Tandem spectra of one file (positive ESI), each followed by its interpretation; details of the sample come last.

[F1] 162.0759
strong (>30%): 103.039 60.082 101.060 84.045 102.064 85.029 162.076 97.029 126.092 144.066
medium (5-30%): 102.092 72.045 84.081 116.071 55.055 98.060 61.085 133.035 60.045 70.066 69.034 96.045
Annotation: Ion formula C6H12NO4+; adduct and structure open. Retention time: 0.3 min.
Ranked candidates for C6H13NO5 [M+H-H2O]+: Glucosamine, NC1C(O)OC(CO)C(O)C1O 0.11 | 2-amino-6-(hydroxymethyl)oxane-3,4,5-triol, NC1OC(CO)C(O)C(O)C1O 0.09 | 3-amino-3-deoxy-glucopyranose, NC1C(O)C(O)OC(CO)C1O 0.04 | not listed 0.76

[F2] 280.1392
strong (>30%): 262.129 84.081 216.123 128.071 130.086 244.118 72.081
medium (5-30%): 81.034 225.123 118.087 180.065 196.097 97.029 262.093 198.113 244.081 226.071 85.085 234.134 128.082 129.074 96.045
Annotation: C11H22NO7+; most likely C11H21NO7 as [M+H]+. No structure assigned. Likely class: Carboxylic acids and derivatives. Retention time: 0.3 min.
Ranked candidates for C11H21NO7 [M+H]+: CC(C)C(NCC(=O)C(O)C(O)C(O)CO)C(=O)O 0.14 | N-(1-Deoxy-1-fructosyl)valine, CC(C)C(NCC1(O)OC(CO)C(O)C1O)C(=O)O 0.11 | N-(1-deoxy-fructopyranos-1-yl)-valine betaine, CC(C)C(NCC1(O)OCC(O)C(O)C1O)C(=O)O 0.09 | not listed 0.66

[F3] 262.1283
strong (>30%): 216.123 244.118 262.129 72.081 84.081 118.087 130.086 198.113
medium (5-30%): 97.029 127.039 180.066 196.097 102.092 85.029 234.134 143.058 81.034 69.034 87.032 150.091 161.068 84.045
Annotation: Ion formula C11H20NO6+; adduct and structure open. Likely class: Carboxylic acids and derivatives. Retention time: 0.3 min.

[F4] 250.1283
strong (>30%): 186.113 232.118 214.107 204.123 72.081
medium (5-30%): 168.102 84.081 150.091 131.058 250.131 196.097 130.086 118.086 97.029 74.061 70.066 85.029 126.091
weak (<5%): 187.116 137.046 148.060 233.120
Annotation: C10H20NO6+; most likely C10H19NO6 as [M+H]+. No structure assigned. Likely class: Carboxylic acids and derivatives. Retention time: 0.3 min.
Ranked candidates for C10H19NO6 [M+H]+: CC(C)C(NCC1(O)OCC(O)C1O)C(=O)O (in silico) 0.14 | CC(C)C(NCC(=O)C(O)C(O)CO)C(=O)O 0.13 | O=C(O)CCCCNCC1(O)OCC(O)C1O 0.04 | not listed 0.69

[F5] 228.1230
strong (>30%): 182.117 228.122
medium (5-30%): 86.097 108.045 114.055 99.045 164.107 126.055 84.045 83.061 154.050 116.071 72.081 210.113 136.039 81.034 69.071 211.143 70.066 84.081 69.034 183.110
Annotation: Ion formula C11H18NO4+; adduct and structure open. Likely class: Carboxylic acids and derivatives. Retention time: 0.4 min.

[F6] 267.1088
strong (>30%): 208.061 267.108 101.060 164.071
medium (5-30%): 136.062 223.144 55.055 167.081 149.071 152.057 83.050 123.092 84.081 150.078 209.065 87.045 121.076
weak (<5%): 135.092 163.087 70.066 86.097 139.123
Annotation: Level 4: C11H14N4O4 | [M+H]+. Retention time: 0.4 min.

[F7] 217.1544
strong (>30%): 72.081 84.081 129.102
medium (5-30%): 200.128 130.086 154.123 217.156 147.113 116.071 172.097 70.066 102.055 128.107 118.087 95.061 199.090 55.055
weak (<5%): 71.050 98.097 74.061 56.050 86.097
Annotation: C10H21N2O3+; most likely C10H20N2O3 as [M+H]+. No structure assigned. Likely class: Carboxylic acids and derivatives. Retention time: 0.4 min.

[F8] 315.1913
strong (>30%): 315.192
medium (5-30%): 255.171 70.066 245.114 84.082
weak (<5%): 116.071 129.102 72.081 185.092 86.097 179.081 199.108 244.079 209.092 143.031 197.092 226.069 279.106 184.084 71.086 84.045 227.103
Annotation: Tentative composition C15H27N2O5+. Another ion of the same compound would help confirm this. Retention time: 0.4 min.

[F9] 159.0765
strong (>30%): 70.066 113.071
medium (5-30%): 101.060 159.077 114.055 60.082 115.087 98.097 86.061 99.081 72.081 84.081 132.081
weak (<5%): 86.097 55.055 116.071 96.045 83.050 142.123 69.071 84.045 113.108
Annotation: Ion formula C6H11N2O3+; adduct and structure open. Possibly formed in the source. Retention time: 0.4 min.

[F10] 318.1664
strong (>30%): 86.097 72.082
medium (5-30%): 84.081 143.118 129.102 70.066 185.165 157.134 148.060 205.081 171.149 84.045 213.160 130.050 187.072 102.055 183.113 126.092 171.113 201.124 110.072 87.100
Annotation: C13H24N3O6+; most likely C13H23N3O6 as [M+H]+. No structure assigned. Likely class: Polypeptides. Retention time: 0.5 min.

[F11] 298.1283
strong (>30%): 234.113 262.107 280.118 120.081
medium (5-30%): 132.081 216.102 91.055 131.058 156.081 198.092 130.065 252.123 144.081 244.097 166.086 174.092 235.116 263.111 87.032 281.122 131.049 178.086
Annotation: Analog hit: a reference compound | O=CC(NC(Cc1ccccc1)C(=O)O)C(O)C(O)C(O)CO | [M+H]+ | delta -30.0106 | -CH2O. So [M+H]+ of C14H19NO6. The formula is firmer than the structure. Retention time: 0.5 min.

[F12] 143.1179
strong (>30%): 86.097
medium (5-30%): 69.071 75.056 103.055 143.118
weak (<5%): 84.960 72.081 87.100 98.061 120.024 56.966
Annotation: Level 3: related to the [M+H]+ ion of a known compound, CCCCNNC(C)=O, with +C (+12.0000 Da). Formula C7H14N2O, [M+H]+. The link is tentative. Possibly an in-source product of F10. Retention time: 0.5 min.

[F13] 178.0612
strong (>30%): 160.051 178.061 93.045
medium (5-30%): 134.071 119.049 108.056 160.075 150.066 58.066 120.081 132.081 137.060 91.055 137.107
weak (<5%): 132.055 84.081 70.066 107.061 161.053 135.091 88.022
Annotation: Ion formula C8H8N3O2+; adduct and structure open. Retention time: 0.6 min.

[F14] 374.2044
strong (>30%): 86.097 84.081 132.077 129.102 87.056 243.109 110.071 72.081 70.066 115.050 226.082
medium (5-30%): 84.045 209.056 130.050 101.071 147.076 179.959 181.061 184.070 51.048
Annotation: C15H28N5O6+; most likely C15H27N5O6 as [M+H]+. No structure assigned. Likely class: Polypeptides. Retention time: 0.6 min.
Ranked candidates for C15H27N5O6 [M+H]+: Asn-Gln-Ile, CCC(C)C(NC(=O)C(CCC(N)=O)NC(=O)C(N)CC(N)=O)C(=O)O 0.08 | Asn-Gln-Leu, CC(C)CC(NC(=O)C(CCC(N)=O)NC(=O)C(N)CC(N)=O)C(=O)O 0.07 | not listed 0.85

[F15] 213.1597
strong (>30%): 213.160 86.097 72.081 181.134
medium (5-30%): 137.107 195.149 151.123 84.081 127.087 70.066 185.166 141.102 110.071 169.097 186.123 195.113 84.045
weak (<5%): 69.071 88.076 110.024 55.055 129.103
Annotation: Ion formula C11H21N2O2+; adduct and structure open. Retention time: 0.6 min.

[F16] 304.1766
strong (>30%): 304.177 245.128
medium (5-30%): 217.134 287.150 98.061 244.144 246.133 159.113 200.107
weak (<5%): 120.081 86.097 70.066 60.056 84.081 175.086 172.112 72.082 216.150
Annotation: Ion formula C15H22N5O2+; adduct and structure open. Likely class: Carboxylic acids and derivatives. Retention time: 0.7 min.

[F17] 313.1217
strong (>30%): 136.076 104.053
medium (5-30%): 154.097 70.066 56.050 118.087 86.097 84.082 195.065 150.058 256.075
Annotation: C14H21N2O4S+; most likely C14H20N2O4S as [M+H]+. No structure assigned. Likely class: Carboxylic acids and derivatives. Retention time: 0.7 min.
Ranked candidates for C14H20N2O4S [M+H]+: Tyr-Met, CSCCC(NC(=O)C(N)Cc1ccc(O)cc1)C(=O)O 0.09 | Methionyl-tyrosine, CSCCC(N)C(=O)NC(Cc1ccc(O)cc1)C(=O)O 0.09 | not listed 0.82

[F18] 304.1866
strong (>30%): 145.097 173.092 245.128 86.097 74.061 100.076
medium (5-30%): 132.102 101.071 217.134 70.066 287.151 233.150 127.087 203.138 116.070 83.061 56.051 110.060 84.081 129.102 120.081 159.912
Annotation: C13H26N3O5+; most likely C13H25N3O5 as [M+H]+. No structure assigned. Likely class: Polypeptides. Retention time: 0.9 min.
Ranked candidates for C13H25N3O5 [M+H]+: Ala-Thr-Leu, CC(C)CC(NC(=O)C(NC(=O)C(C)N)C(C)O)C(=O)O 0.10 | Thr-Ala-Leu, CC(C)CC(NC(=O)C(C)NC(=O)C(N)C(C)O)C(=O)O 0.06 | Ala-Thr-Ile, CCC(C)C(NC(=O)C(NC(=O)C(C)N)C(C)O)C(=O)O 0.04 | not listed 0.80

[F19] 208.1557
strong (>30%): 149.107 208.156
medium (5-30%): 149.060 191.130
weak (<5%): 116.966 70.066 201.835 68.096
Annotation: C10H18N5+; most likely C10H17N5 as [M+H]+. No structure assigned. Retention time: 1.0 min.
Ranked candidates for C10H17N5 [M+H]+: 2-[4-(pyridin-2-ylamino)butyl]guanidine, NC(N)=NCCCCNc1ccccn1 0.16 | Cc1cc(N)nc(CCCN=C(N)N)c1 (in silico) 0.03 | not listed 0.81

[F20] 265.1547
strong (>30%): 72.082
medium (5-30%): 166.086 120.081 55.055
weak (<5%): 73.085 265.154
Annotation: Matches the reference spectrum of Valylphenylalanine. Formula C14H20N2O3, ion [M+H]+, structure CC(C)C(N)C(=O)NC(Cc1ccccc1)C(=O)O. Regioisomers cannot be ruled out by MS2. (Carboxylic acids and derivatives). Retention time: 1.8 min.

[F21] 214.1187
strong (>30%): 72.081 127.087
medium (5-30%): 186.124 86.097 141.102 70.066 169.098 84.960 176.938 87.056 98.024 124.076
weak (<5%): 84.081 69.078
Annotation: Ion formula C9H16N3O3+; adduct and structure open. Likely class: Carboxylic acids and derivatives. Retention time: 2.0 min.
Ranked candidates: Asn-Val, CC(C)C(NC(=O)C(N)CC(N)=O)C(=O)O as [M+H-H2O]+ 0.14 | 2-[(2S,5S)-3,6-dioxo-5-propan-2-ylpiperazin-2-yl]acetamide, CC(C)C1NC(=O)C(CC(N)=O)NC1=O as [M+H]+ (in silico) 0.07 | not listed 0.79

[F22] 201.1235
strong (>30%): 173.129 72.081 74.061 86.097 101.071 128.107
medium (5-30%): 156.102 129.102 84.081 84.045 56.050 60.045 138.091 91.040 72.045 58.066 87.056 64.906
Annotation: Ion formula C9H17N2O3+; adduct and structure open. Likely class: Carboxylic acids and derivatives. Retention time: 2.0 min.
Ranked candidates for C9H16N2O3 [M+H]+: 3-[(1R)-1-hydroxyethyl]-6-propan-2-ylpiperazine-2,5-dione, CC(C)C1NC(=O)C(C(C)O)NC1=O 0.26 | not listed 0.74

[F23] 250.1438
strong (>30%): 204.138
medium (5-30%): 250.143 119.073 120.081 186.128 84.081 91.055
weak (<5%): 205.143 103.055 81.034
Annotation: Ion formula C14H20NO3+; adduct and structure open. Likely class: Carboxylic acids and derivatives. Retention time: 2.0 min.

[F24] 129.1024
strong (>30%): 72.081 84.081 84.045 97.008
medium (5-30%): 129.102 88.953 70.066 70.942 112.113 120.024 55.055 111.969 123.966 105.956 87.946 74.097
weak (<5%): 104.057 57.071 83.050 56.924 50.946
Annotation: Ion formula C6H13N2O+; adduct and structure open. Retention time: 2.1 min.

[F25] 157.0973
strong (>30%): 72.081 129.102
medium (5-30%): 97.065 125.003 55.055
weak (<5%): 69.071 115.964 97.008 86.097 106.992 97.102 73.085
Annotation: Ion formula C7H13N2O2+; adduct and structure open. Retention time: 2.1 min.

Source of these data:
Sample origin: Rattus norvegicus
Instrument: Q Exactive
Sample: time: time point 4; strain: Sprague Dawley; treatment: prebiotic diet (GOS and polydextrose); sleep: ad libitum; method: C18 reverse phase, positive mode, Q Exactive; extract: methanol-water methanol-water (1:1); material: feces; latitude and longitude as deposited: 42.06 N, 87.67 W
Data set: ONR Primary - Stool and Plasma
Tags: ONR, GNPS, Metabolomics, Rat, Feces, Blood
